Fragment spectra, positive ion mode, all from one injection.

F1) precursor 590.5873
strong (>30%): 278.283 [C19H36N+] 264.265 250.252 [C17H32N+]
medium (5-30%): 82.064 [C5H8N+] 279.288 56.050 [C3H6N+] 265.270 266.278 95.076 123.119 297.294 266.294 253.275 305.140 81.071 [C6H9+] 71.048 [C4H7O+] 251.258 267.284 282.285 296.288 91.053 [C7H7+] 422.402 [C27H52NO2+ loss of C12H24] 237.242 59.049 [C3H7O+] 236.239 [C16H30N+] 263.905 96.081 283.276 254.286 [C17H36N+]
weak (<5%): 280.293 69.071 [C5H9+] 278.894 178.802 121.101 266.922 266.822
Call: Fragments are those of a ceramide. Mass fits Cer 39:1;O2, C39H77NO3, as [M+H-H2O]+. RT 330 s.

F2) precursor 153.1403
strong (>30%): 96.080 [C6H10N+ loss of C3H7N] 55.053 [C4H7+ loss of C5H10N2] 69.069 [C5H9+ loss of C4H8N2]
medium (5-30%): 84.069 111.091 [C6H11N2+ loss of C3H6] 97.082 103.055 83.062 79.054 [C6H7+ loss of C3H10N2] 138.114 99.086 123.089 124.096 125.114 56.921 77.038 [C6H5+ loss of C3H12N2] 80.050 [C5H6N+ loss of C4H11N] 98.083
weak (<5%): 139.111
Call: Ion formula C9H17N2+; adduct and structure open. RT 324 s.

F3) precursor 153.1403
strong (>30%): 55.055 [C4H7+ loss of C5H10N2] 98.085 97.075 [C5H9N2+ loss of C4H8] 111.090 96.081 [C6H10N+ loss of C3H7N] 53.038 [C4H5+ loss of C5H12N2] 79.055 [C6H7+ loss of C3H10N2]
medium (5-30%): 95.062 [C5H7N2+ loss of C4H10] 57.059 56.054 84.066 123.092 [C7H11N2+ loss of C2H6] 138.114 153.137 [precursor] 85.073 80.047 68.055 58.066 [C3H8N+ loss of C6H9N] 125.107 [C7H13N2+ loss of C2H4] 54.031
weak (<5%): 137.111
Call: Ion formula C9H17N2+; adduct and structure open. RT 353 s.

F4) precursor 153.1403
strong (>30%): 111.091 [C6H11N2+ loss of C3H6] 69.069 [C5H9+ loss of C4H8N2] 96.081 [C6H10N+ loss of C3H7N] 97.077 [C5H9N2+ loss of C4H8] 98.082 55.056 84.064 94.066 [C6H8N+ loss of C3H9N]
medium (5-30%): 83.057 56.049 [C3H6N+ loss of C6H11N] 53.037 112.093 153.137 [precursor] 99.083 54.033 [C3H4N+ loss of C6H13N] 123.089 80.046 138.114 68.053 125.103
Call: Ion formula C9H17N2+; adduct and structure open. RT 343 s.

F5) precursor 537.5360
strong (>30%): 282.278 [C18H36NO+]
medium (5-30%): 283.285 61.076 [C2H9N2+] 281.291 254.246 [C16H32NO+] 84.081 [C5H10N+] 133.063 55.053 [C4H7+] 380.163
weak (<5%): 57.072 283.247 282.253 213.202 271.272 284.283 290.179 469.389 495.276 283.037
Call: Ion C34H69N2O2+, likely [M+H]+ of C34H68N2O2; structure open. RT 309 s.
Candidates for C34H68N2O2 [M+H]+, with the chance of each: N-[2-(hexadecanoylamino)ethyl]hexadecanamide, CCCCCCCCCCCCCCCC(=O)NCCNC(=O)CCCCCCCCCCCCCCC 0.50 | none of these 0.50

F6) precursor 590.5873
strong (>30%): 250.252 [C17H32N+] 264.269 [C18H34N+]
medium (5-30%): 251.256 278.281 268.263 [C17H34NO+] 265.269 56.050 [C3H6N+] 252.263 67.055 [C5H7+] 95.084 [C7H11+] 81.072 96.084 71.085 [C5H11+] 60.046 [C2H6NO+] 238.250 110.096 [C7H12N+] 64.977 97.102 [C7H13+] 279.294 310.310 [C20H40NO+]
weak (<5%): 176.033 86.059 [C4H8NO+] 79.054 [C6H7+] 555.112 282.282 308.293 57.070 105.069 83.085 545.370 116.044 269.258 296.293 193.084 58.027 91.052
Call: Level 3: Cer 39:1;O2 | C39H77NO3 | [M+H-H2O]+. Sum composition; the individual chains are not resolved. RT 338 s.

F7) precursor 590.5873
strong (>30%): 250.251 [C17H32N+] 278.284 [C19H36N+] 264.268 [C18H34N+] 268.262 [C17H34NO+]
medium (5-30%): 279.283 251.251 57.034 [C3H5O+] 238.252 [C16H32N+] 266.280 282.277 [C18H36NO+] 82.067 265.269 67.054 [C5H7+] 97.063 85.103 57.052 71.085 [C5H11+] 95.086 [C7H11+] 252.269 [C17H34N+] 296.288 211.965 80.051 179.186 83.069 224.237 [C15H30N+]
weak (<5%): 566.436 107.085 [C8H11+] 83.082 547.181 121.100 313.197 510.011 299.350 276.162 81.070 93.070
Call: Lipid: Cer 39:1;O2 (C39H77NO3, [M+H-H2O]+). RT 335 s.

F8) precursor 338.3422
strong (>30%): 57.069 [C4H9+] 55.054 [C4H7+]
medium (5-30%): 69.070 [C5H9+] 95.083 83.087 [C6H11+] 71.085 [C5H11+] 79.052 55.018 [C3H3O+] 108.081 [C7H10N+] 84.081 [C5H10N+] 107.088 73.045 112.108 84.090 128.144 [C8H18N+] 72.079 72.043 [C3H6NO+] 100.074 [C5H10NO+] 58.073
weak (<5%): 112.084 93.070 [C7H9+] 114.093 169.146 85.101 109.102 81.067 54.912
Call: Ion formula C22H44NO+; adduct and structure open. RT 292 s.

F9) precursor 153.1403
strong (>30%): 96.081 [C6H10N+ loss of C3H7N] 111.091 [C6H11N2+ loss of C3H6] 69.070 [C5H9+ loss of C4H8N2] 55.054 [C4H7+ loss of C5H10N2] 97.075 [C5H9N2+ loss of C4H8]
medium (5-30%): 56.048 [C3H6N+ loss of C6H11N] 77.038 [C6H5+ loss of C3H12N2] 137.105 56.061 153.137 [precursor] 81.057 79.053 [C6H7+ loss of C3H10N2] 54.035 [C3H4N+ loss of C6H13N] 68.048 [C4H6N+ loss of C5H11N] 97.085 98.082 124.099 125.106 112.100 58.064
weak (<5%): 67.053 [C5H7+ loss of C4H10N2] 53.039
Call: Ion formula C9H17N2+; adduct and structure open. RT 331 s.

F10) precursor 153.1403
strong (>30%): 153.140 [precursor] 55.054 [C4H7+ loss of C5H10N2] 55.043 124.099 96.083 79.052 97.075 [C5H9N2+ loss of C4H8] 68.048 111.096 69.071 [C5H9+ loss of C4H8N2] 77.037 [C6H5+ loss of C3H12N2] 98.082
medium (5-30%): 67.058 84.068 54.032 137.111 55.028 [C2H3N2+ loss of C7H14] 58.064 [C3H8N+ loss of C6H9N] 123.088 56.048
weak (<5%): 68.936
Call: Ion formula C9H17N2+; adduct and structure open. RT 347 s.

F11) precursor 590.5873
strong (>30%): 278.284 [C19H36N+] 250.252 [C17H32N+] 264.266 [C18H34N+]
medium (5-30%): 279.284 251.255 56.049 [C3H6N+] 57.070 [C4H9+] 77.039 [C6H5+] 265.271 109.103 282.276 81.068 266.279 268.278 296.301 82.065 [C5H8N+] 238.247 93.068 [C7H9+] 60.046 310.308 [C20H40NO+] 269.260 73.046 284.281 95.085 [C7H11+] 97.102 [C7H13+] 280.291 83.067 326.352
weak (<5%): 484.319 81.056 69.070 [C5H9+] 237.246 55.055 [C4H7+] 242.282 553.298 139.107
Call: Level 3: Cer 39:1;O2 | C39H77NO3 | [M+H-H2O]+. RT 334 s.

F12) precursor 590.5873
strong (>30%): 250.253 [C17H32N+] 278.283 [C19H36N+] 264.268 [C18H34N+] 251.255
medium (5-30%): 265.273 67.054 [C5H7+] 279.285 153.157 268.265 [C17H34NO+] 96.081 [C6H10N+] 238.251 [C16H32N+] 57.069 [C4H9+] 109.099 121.102 [C9H13+] 297.303 367.151 237.239 266.281 82.063 282.278 [C18H36NO+] 269.271 252.277 239.251 280.285 533.344 170.061 149.131 79.055 [C6H7+]
weak (<5%): 81.055 95.085 [C7H11+] 312.327 [C20H42NO+] 549.360 177.057 70.063 224.235 184.208
Call: ceramide; Cer 39:1;O2; C39H77NO3; [M+H-H2O]+. RT 336 s.

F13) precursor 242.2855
strong (>30%): 57.071 [C4H9+ loss of C12H27N] 71.085 [C5H11+ loss of C11H25N]
medium (5-30%): 144.082 69.070 [C5H9+ loss of C11H27N]
Call: Ion formula C16H36N+; adduct and structure open. Likely class: Organonitrogen compounds. RT 342 s.

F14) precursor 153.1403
strong (>30%): 55.055 [C4H7+ loss of C5H10N2] 96.080 [C6H10N+ loss of C3H7N] 111.091 [C6H11N2+ loss of C3H6] 84.067 97.079 69.072
medium (5-30%): 58.063 98.087 137.109 53.035 68.048 [C4H6N+ loss of C5H11N] 55.027 153.139 [precursor] 95.065 138.114 80.049 [C5H6N+ loss of C4H11N]
Call: Ion formula C9H17N2+; adduct and structure open. RT 314 s.

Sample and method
Species named by the depositors: Marine sponges, algae and tunicates
Preparation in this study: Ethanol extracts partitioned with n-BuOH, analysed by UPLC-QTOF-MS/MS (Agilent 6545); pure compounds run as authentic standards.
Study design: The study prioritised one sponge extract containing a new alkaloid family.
Material: marine sponge n-BuOH extract
Extract: n-BuOH partition of EtOH extract
Method: UPLC-QTOF MS/MS, Agilent 6545
Title: Marine Specimens Lab
